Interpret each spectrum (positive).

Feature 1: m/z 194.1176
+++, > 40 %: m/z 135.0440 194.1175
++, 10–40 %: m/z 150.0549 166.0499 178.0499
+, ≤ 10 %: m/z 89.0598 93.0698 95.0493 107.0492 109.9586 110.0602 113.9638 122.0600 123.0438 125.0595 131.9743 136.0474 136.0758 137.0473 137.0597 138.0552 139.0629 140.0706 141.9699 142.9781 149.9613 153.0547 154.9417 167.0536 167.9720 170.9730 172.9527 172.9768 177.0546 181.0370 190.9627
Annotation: Ion formula C11H16NO2+; adduct and structure open. (p = 0.98). RT 36 s.
Assigned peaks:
  95.0493 C6H7O+ (loss of C5H9NO)
  107.0492 C7H7O+ (loss of C4H9NO)
  110.0602 C6H8NO+ (loss of C5H8O)
  122.0600 C7H8NO+ (loss of C4H8O)
  123.0438 C7H7O2+ (loss of C4H9N)
  125.0595 C7H9O2+ (loss of C4H7N)
  135.0440 C8H7O2+ (loss of C3H9N)
  136.0758 C8H10NO+ (loss of C3H6O)
  137.0597 C8H9O2+ (loss of C3H7N)
  140.0706 C7H10NO2+ (loss of C4H6)
  150.0549 C8H8NO2+ (loss of C3H8)
  194.1175 C11H16NO2+ precursor

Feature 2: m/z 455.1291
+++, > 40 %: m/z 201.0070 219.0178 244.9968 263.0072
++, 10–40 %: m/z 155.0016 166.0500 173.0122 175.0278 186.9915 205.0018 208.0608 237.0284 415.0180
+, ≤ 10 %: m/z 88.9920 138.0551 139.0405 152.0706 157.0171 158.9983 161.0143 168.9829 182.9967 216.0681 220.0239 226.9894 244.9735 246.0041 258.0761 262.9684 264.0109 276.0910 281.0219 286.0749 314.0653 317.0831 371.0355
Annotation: No annotation. RT 38 s.

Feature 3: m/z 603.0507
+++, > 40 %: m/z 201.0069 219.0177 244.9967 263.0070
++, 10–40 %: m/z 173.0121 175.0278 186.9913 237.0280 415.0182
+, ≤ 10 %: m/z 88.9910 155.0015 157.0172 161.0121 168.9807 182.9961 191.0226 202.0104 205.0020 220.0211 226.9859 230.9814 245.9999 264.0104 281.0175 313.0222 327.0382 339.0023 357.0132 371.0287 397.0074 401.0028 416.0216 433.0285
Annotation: Unknown. RT 39 s.

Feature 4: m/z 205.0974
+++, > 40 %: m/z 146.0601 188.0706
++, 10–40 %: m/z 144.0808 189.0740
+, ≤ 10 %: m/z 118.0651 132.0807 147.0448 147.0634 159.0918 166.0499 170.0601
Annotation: Tryptophan, C11H12N2O2, [M+H]+, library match (level 2). SMILES NC(Cc1c[nH]c2ccccc12)C(=O)O Alternative with the same formula: O=C(O)CNCc1c[nH]c2ccccc12. Compound class: Organoheterocyclic compounds > Indoles and derivatives. RT 70 s.
Assigned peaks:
  118.0651 C8H8N+ (loss of C3H5NO2)
  132.0807 C9H10N+ (loss of C2H3NO2)
  144.0808 C10H10N+ (loss of CH3NO2)
  146.0601 C9H8NO+ (loss of C2H5NO)
  159.0918 C10H11N2+ (loss of CH2O2)
  170.0601 C11H8NO+ (loss of H2O + NH3)
  188.0706 C11H10NO2+ (loss of NH3)

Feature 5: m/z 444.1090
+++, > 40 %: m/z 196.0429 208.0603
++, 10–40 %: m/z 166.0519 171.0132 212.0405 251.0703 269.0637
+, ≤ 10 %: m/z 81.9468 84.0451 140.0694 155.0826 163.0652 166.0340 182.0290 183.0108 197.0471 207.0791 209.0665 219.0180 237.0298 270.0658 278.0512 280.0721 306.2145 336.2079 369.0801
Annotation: No annotation. RT 82 s.

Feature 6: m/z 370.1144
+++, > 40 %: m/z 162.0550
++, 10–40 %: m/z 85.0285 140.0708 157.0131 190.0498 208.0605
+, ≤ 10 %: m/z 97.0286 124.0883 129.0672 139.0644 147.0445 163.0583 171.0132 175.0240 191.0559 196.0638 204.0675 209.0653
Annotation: Ion C16H20NO9+, likely [M+H]+ of C16H19NO9; structure open. (p = 0.97). RT 89 s.
Assigned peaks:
  85.0285 C4H5O2+
  140.0708 C7H10NO2+
  157.0131 C6H5O5+
  162.0550 C9H8NO2+
  171.0132 C3H7O8+ (loss of C13H13NO)
  175.0240 C6H7O6+ (loss of C10H13NO3)
  190.0498 C10H8NO3+ (loss of C6H12O6)
  208.0605 C10H10NO4+ (loss of C6H10O5)
Candidates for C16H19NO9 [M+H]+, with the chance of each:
  0.14 7-hydroxy-2-oxindole-3-acetic acid beta-glucoside, O=C(O)CC1C(=O)Nc2c(OC3OC(CO)C(O)C(O)C3O)cccc21
  0.86 other

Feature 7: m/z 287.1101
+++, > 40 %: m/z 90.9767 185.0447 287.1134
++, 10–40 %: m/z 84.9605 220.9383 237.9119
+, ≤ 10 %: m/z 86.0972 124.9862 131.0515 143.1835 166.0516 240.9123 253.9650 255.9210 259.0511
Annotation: Not annotated. RT 96 s.

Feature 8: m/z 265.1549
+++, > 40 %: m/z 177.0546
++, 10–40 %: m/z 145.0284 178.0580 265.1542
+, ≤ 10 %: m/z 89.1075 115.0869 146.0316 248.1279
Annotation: Putatively Feruloylputrescine (C14H20N2O3, [M+H]+): COc1cc(C=CC(=O)NCCCCN)ccc1O. Compound class: Cinnamic acids and derivatives. RT 98 s.
Assigned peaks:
  89.1075 C4H13N2+ (loss of C10H8O3)
  115.0869 C5H11N2O+ (loss of C9H10O2)
  145.0284 C9H5O2+ (loss of C5H16N2O)
  177.0546 C10H9O3+ feruloyl acylium
  248.1279 C14H18NO3+ (loss of NH3)
  265.1542 C14H21N2O3+ precursor

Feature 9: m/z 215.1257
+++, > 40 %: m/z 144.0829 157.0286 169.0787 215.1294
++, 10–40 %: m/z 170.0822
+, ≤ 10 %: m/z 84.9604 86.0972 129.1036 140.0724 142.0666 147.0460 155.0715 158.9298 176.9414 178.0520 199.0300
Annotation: No confident match or formula. RT 103 s.

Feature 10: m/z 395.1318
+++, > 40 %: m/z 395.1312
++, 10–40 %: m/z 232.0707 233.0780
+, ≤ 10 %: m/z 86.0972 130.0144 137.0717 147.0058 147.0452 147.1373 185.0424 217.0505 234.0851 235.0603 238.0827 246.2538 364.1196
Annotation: Level 2: Syringin | C17H24O9 | [M+Na]+ | COc1cc(C=CCO)cc(OC)c1OC1OC(CO)C(O)C(O)C1O Stereochemistry is not determined. Compound class: Organooxygen compounds. RT 103 s.
Assigned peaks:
  185.0424 C6H10NaO5+
  217.0505 C12H9O4+ (loss of C5H15NaO5)
  232.0707 C11H13NaO4+•
  233.0780 C11H14NaO4+ (loss of C6H10O5)
  395.1312 C17H24NaO9+ precursor

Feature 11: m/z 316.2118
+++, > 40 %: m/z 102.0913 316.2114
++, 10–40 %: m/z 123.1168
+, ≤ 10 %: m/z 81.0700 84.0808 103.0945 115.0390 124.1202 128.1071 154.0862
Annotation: Ion C16H30NO5+, likely [M+H]+ of C16H29NO5; structure open. Class: Fatty Acyls. (p = 0.92). RT 103 s.
Assigned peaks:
  81.0700 C6H9+
  102.0913 C5H12NO+
  115.0390 C5H7O3+
  123.1168 C9H15+ (loss of C7H15NO5)
  128.1071 C7H14NO+ (loss of C9H16O4)
  154.0862 C8H12NO2+ (loss of C8H18O3)
  316.2114 C16H30NO5+ precursor
Candidates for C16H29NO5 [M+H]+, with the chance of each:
  0.11 COC(=O)CCC(=O)OCCN1C(C)(C)CC(O)CC1(C)C
  0.03 CC1(C)CC(OC(=O)CCCC(=O)O)CC(C)(C)N1CCO (in silico)
  0.03 COC(=O)CCC(=O)OC1CC(C)(C)N(CCO)C(C)(C)C1 (in silico)
  0.83 other

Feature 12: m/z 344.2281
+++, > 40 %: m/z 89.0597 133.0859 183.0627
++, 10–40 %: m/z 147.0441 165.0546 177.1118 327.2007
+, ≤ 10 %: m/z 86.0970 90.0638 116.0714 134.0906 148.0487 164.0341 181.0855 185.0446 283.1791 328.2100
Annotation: C14H30O8, seen as [M+NH4]+; assigned to heptaethylene glycol, OCCOCCOCCOCCOCCOCCOCCO. Class: Organooxygen compounds. (p = 0.91). RT 106 s.
Assigned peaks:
  89.0597 C4H9O2+
  133.0859 C6H13O3+
  147.0441 C9H7O2+ (loss of C5H27NO6)
  165.0546 C9H9O3+ (loss of C5H25NO5)
  177.1118 C8H17O4+ (loss of C6H17NO4)
  327.2007 C14H31O8+ (loss of NH3)
Candidates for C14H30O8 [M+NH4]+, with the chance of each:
  0.91 heptaethylene glycol, OCCOCCOCCOCCOCCOCCOCCO
  0.09 other

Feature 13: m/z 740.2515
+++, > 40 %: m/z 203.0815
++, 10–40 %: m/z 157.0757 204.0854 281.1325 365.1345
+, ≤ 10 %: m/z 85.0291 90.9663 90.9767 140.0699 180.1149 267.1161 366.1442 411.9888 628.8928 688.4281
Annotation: No confident match or formula. RT 112 s.

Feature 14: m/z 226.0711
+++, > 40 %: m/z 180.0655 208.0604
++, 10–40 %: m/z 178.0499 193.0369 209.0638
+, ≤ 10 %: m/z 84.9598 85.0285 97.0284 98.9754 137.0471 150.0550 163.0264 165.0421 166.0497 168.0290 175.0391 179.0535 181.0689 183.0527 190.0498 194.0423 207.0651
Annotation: Ion C10H12NO5+, likely [M+H]+ of C10H11NO5; structure open. (p = 0.98). RT 116 s.
Assigned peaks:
  178.0499 C9H8NO3+ (loss of CH4O2)
  180.0655 C9H10NO3+ (loss of CH2O2)
  190.0498 C10H8NO3+ (loss of 2 H2O)
  193.0369 C9H7NO4+•
  208.0604 C10H10NO4+ (loss of H2O)
Candidates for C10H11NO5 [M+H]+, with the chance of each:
  0.19 HM2BOA, COc1ccc2c(c1OC)OC(O)C(=O)N2
  0.03 7-amino-3-hydroxy-4,6-dimethoxy-3H-2-benzofuran-1-one, COc1cc(OC)c2c(c1N)C(=O)OC2O
  0.78 other

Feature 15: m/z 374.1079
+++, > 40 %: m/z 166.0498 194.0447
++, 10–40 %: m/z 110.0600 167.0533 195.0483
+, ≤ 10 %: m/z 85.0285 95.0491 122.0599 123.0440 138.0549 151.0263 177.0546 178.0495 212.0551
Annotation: C15H19NO10, [M+H]+: DIMBOA + O-Hex or an isomer (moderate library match). COc1ccc2c(c1)OC(OC1OC(CO)C(O)C(O)C1O)C(=O)N2O. Compound class: Organooxygen compounds. RT 117 s.
Assigned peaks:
  85.0285 C4H5O2+
  95.0491 C6H7O+
  110.0600 C6H8NO+
  122.0599 C7H8NO+
  138.0549 C7H8NO2+
  166.0498 C8H8NO3+
  178.0495 C9H8NO3+ (loss of C6H12O7)
  194.0447 C9H8NO4+ (loss of C6H12O6)
  212.0551 C9H10NO5+ (loss of C6H10O5)

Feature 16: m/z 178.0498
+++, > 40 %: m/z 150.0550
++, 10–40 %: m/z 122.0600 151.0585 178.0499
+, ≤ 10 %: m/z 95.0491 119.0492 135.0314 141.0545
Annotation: Ion formula C9H8NO3+; adduct and structure open. (p = 1.00). RT 118 s.
Assigned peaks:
  95.0491 C6H7O+ (loss of C3HNO2)
  119.0492 C8H7O+ (loss of CHNO2)
  122.0600 C7H8NO+ (loss of C2O2)
  150.0550 C8H8NO2+ (loss of CO)
  178.0499 C9H8NO3+ precursor

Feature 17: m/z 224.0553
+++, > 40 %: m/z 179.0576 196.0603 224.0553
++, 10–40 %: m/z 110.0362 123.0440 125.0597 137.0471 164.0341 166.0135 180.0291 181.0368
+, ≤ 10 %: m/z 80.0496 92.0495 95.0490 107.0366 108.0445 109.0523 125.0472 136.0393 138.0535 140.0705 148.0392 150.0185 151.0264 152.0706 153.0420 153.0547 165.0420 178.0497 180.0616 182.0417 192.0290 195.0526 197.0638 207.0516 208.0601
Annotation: Ion formula C10H10NO5+; adduct and structure open. May be an in-source fragment. (p = 1.00). RT 118 s.
Assigned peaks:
  108.0445 C6H6NO+ (loss of C4H4O4)
  110.0362 C6H6O2+•
  123.0440 C7H7O2+ (loss of C3H3NO3)
  125.0597 C7H9O2+ (loss of C3HNO3)
  136.0393 C7H6NO2+ (loss of C3H4O3)
  137.0471 C7H7NO2+•
  148.0392 C8H6NO2+ (loss of C2H4O3)
  153.0420 C7H7NO3+•
  153.0547 C8H9O3+ (loss of C2HNO2)
  164.0341 C8H6NO3+ (loss of C2H4O2)
  166.0135 C7H4NO4+ (loss of C3H6O)
  179.0576 C9H9NO3+•
  180.0291 C8H6NO4+ (loss of C2H4O)
  181.0368 C8H7NO4+•
  196.0603 C9H10NO4+ (loss of CO)
  224.0553 C10H10NO5+ precursor

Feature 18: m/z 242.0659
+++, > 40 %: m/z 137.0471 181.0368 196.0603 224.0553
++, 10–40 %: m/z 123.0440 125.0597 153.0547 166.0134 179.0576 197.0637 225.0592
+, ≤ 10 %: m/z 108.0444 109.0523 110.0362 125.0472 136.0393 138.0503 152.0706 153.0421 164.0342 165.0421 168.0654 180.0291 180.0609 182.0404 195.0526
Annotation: Ion formula C10H12NO6+; adduct and structure open. (p = 1.00). RT 118 s.
Assigned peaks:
  123.0440 C7H7O2+ (loss of C3H5NO4)
  125.0597 C7H9O2+ (loss of C3H3NO4)
  136.0393 C7H6NO2+ (loss of C3H6O4)
  137.0471 C7H7NO2+•
  152.0706 C8H10NO2+ (loss of C2H2O4)
  153.0547 C8H9O3+ (loss of C2H3NO3)
  164.0342 C8H6NO3+ (loss of C2H6O3)
  166.0134 C7H4NO4+ (loss of C3H8O2)
  168.0654 C8H10NO3+ (loss of C2H2O3)
  179.0576 C9H9NO3+•
  180.0291 C8H6NO4+ (loss of C2H6O2)
  181.0368 C8H7NO4+•
  196.0603 C9H10NO4+ (loss of CH2O2)
  224.0553 C10H10NO5+ (loss of H2O)

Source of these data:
Source: Zea mays with Bacillus subtilis
Instrument: Q-Exactive
Study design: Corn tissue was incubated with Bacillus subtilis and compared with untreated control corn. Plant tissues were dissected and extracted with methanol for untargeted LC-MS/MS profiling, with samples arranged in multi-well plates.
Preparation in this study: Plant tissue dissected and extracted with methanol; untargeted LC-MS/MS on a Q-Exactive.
Extract: methanol
Material: corn plant tissue
Treatment: Bacillus subtilis inoculation
Data set: Corn-Bacillus Interaction V
Keywords: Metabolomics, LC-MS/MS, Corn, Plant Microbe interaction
